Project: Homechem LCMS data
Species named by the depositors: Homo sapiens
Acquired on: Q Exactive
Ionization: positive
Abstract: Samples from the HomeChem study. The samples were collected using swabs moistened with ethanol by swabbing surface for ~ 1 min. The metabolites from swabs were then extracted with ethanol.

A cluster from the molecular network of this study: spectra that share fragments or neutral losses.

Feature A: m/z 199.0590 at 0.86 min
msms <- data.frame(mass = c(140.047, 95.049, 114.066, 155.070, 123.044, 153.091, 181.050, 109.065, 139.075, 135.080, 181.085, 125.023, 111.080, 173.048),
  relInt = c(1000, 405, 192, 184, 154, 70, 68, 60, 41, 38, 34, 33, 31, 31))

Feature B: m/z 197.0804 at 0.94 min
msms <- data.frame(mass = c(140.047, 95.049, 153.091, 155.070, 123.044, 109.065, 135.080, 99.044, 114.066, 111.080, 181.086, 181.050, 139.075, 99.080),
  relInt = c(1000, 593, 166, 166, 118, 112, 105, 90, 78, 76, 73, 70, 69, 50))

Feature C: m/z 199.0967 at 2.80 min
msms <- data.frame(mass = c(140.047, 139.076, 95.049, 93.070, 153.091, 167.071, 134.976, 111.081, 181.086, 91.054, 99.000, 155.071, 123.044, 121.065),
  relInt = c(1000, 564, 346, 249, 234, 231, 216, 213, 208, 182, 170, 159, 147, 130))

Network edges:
A vs B: delta m/z 1.979, +O -CH2
C vs B: delta m/z 2.016, +H2

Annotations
A: Tentative: Syringic acid (C9H10O5, [M+H]+), COc1cc(C(=O)O)cc(OC)c1O, or a close isomer.
B: Ion C10H13O4+, likely [M+H]+ of C10H12O4; structure open.
C: Tentative composition C10H15O4+. This ion alone may not settle the call. Estimated probability 0.80.
